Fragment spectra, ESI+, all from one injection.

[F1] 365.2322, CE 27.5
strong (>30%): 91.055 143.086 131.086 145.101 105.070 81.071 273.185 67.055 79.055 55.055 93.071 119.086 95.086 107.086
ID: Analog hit: 4-acetyloxy-8-(3-oxo-2-pent-2-enylcyclopenten-1-yl)octanoic acid | CCC=CCC1=C(CCCCC(CCC(=O)O)OC(C)=O)CCC1=O | [M+H]+ | delta +14.0157 | +CH2. That gives C21H32O5 ([M+H]+). Probably one more CH2 (methylated form or homolog); the site is not known. The scaffold is a hypothesis.

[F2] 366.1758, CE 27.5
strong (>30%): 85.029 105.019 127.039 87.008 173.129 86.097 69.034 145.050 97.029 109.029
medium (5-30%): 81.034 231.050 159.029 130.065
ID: The ion is C15H28NO9+.

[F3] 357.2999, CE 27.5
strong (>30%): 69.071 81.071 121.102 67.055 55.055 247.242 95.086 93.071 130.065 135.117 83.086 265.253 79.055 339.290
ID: No annotation.

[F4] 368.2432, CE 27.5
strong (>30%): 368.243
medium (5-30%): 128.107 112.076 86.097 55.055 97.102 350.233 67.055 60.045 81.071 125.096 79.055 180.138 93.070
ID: The ion is C20H34NO5+.

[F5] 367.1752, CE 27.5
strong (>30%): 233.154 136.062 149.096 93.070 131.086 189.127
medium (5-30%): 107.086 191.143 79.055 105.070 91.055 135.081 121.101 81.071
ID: The ion is C19H27O7+.

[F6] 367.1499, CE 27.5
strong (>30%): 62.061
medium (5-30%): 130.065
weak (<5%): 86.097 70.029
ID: No confident match or formula.

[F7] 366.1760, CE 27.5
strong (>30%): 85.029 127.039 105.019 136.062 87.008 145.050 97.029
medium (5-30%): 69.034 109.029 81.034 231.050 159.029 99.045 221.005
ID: Ion C15H28NO9+, likely [M+NH4]+ of C15H24O9; structure open.
Possible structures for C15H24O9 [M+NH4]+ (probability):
  CCC=CCCOC1OC(COC(=O)CC(=O)O)C(O)C(O)C1O (0.43)
  none of these (0.57)

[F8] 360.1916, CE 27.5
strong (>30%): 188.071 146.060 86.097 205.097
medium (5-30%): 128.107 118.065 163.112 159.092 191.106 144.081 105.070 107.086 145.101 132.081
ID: Ion C19H26N3O4+, likely [M+H]+ of C19H25N3O4; structure open. Class: Carboxylic acids and derivatives.

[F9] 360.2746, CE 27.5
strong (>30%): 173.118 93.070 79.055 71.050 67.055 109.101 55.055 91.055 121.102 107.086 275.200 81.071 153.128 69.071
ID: The ion is C19H38NO5+.

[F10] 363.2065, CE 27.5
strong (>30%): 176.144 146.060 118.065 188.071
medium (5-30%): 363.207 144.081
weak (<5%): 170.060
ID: Ion formula probably C23H27N2O2+.

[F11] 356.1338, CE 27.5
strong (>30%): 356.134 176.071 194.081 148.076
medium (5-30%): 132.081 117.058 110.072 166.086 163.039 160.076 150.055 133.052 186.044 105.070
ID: The ion is C16H22NO8+.

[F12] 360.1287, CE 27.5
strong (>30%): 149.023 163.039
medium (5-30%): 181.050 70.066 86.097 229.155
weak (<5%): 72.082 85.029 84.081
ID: The ion is C15H22NO9+. Class: Organooxygen compounds.

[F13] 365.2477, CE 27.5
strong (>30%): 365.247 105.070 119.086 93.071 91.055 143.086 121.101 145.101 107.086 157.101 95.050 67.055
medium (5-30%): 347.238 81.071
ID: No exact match. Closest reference: 21,21-O-dihydroophiobolin G, CC(C)=CC=CC(C)C1CCC2(C)CC3C(C)=CC(=O)C3C(CO)=CCC12 ([M+H-H2O]+ 351.2682), shifted by +13.9793 (+O -H2). Ion formula C25H33O2+. Likely change: CH2 oxidized to a carbonyl. Treat the relationship as a lead only.

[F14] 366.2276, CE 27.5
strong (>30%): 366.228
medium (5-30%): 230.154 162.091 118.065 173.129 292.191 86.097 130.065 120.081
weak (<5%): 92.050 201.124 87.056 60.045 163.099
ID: Ion C20H32NO5+, likely [M+H]+ of C20H31NO5; structure open.

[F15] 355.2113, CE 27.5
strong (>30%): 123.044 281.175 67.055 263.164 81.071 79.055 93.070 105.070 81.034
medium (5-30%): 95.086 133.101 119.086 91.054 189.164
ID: The ion is C19H31O6+.

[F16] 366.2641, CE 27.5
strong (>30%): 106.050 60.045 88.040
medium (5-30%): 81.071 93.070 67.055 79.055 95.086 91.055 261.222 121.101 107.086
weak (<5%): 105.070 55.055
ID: Ion C21H36NO4+, likely [M+H]+ of C21H35NO4; structure open. Class: Carboxylic acids and derivatives.

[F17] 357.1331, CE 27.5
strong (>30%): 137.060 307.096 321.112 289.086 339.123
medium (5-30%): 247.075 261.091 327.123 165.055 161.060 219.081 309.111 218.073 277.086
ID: Ion C20H21O6+, likely [M+H]+ of C20H20O6; structure open.
Possible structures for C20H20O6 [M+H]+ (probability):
  Balanophonin, COc1cc(C2Oc3c(OC)cc(C=CC=O)cc3C2CO)ccc1O (0.43)
  COc1cc2c(cc1O)-c1c(OC)cc(C=CC=O)cc1C(CO)C2O (0.04)
  none of these (0.53)

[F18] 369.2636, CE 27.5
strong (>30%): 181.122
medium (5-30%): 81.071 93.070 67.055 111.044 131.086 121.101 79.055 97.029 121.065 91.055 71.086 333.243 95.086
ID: The ion is C21H37O5+.

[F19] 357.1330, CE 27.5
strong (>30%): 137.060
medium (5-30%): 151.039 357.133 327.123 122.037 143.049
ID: The ion is C20H21O6+.
Possible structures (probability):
  Pluviatilol, COc1cc(C2OCC3C(c4ccc5c(c4)OCO5)OCC23)ccc1O as [M+H]+ (0.30)
  6-hydroxypinoresinol, COc1cc(C2OCC3C2COC3(O)c2ccc(O)c(OC)c2)ccc1O as [M+H-H2O]+ (0.22)
  4alpha-hydroxypinoresinol, COc1cc(C2OC(O)C3C(c4ccc(O)c(OC)c4)OCC23)ccc1O as [M+H-H2O]+ (0.08)
  COc1cc(C2OCC3(OC3c3ccc(O)c(OC)c3)C2CO)ccc1O as [M+H-H2O]+ (0.05)
  none of these (0.35)

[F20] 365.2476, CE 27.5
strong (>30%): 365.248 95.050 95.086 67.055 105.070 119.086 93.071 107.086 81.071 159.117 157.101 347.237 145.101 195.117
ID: The ion is C25H33O2+.

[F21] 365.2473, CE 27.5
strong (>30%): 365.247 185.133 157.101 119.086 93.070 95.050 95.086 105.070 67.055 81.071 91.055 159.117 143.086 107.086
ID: The ion is C25H33O2+.

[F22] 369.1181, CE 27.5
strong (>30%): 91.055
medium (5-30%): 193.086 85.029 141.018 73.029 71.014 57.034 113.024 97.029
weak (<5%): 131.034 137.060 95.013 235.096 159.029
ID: The ion is C17H21O9+. Class: Organooxygen compounds.

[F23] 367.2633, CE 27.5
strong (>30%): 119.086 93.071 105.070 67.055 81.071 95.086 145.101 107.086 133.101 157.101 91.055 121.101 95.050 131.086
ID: The ion is C25H35O2+. Class: Prenol lipids.
Possible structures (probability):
  CC(C=O)=CC=CC=C(C)C=CC=C(C)C=CC1C(C)=CC(O)CC1(C)C as [M+H]+ (0.19)
  CC(C=O)=CC=CC=C(C)C=CC=C(C)C=CC1(O)C(C)(C)CCCC1(C)O as [M+H-H2O]+ (0.08)
  none of these (0.73)

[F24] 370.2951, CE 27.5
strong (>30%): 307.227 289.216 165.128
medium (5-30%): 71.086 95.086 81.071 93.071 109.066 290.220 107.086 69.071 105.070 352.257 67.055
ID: Ion C21H40NO4+, likely [M+NH4]+ of C21H36O4; structure open.

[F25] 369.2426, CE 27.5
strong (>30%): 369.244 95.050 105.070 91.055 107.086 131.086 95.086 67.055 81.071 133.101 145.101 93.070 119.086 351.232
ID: The ion is C24H33O3+.

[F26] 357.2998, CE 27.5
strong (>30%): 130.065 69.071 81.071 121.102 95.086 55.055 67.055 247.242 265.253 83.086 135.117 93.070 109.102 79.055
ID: Not annotated.

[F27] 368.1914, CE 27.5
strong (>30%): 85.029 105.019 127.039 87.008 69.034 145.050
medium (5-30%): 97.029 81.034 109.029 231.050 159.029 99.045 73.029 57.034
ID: Ion C15H30NO9+, likely [M+NH4]+ of C15H26O9; structure open. Class: Fatty Acyls.
Possible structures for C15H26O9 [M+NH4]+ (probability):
  CCCCCCOC1OC(COC(=O)CC(=O)O)C(O)C(O)C1O (in silico) (0.18)
  none of these (0.82)

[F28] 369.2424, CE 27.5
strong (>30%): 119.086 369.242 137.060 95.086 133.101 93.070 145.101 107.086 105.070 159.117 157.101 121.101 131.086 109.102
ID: The ion is C24H33O3+.

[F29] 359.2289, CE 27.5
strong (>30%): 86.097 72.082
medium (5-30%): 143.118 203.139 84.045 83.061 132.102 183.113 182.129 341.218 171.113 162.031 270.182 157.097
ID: Ion C16H31N4O5+, likely [M+H]+ of C16H30N4O5; structure open.

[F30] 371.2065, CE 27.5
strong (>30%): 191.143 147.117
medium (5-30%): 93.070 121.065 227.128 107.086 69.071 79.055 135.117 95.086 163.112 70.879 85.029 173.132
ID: Ion C19H31O7+, likely [M+H]+ of C19H30O7; structure open.

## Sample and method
Organism listed for the study: Raphanus sativus
Mass spectrometer: Q Exactive
Data set: Reference metabolome of Raphanus sativus, several tissues, redundant spectra removed
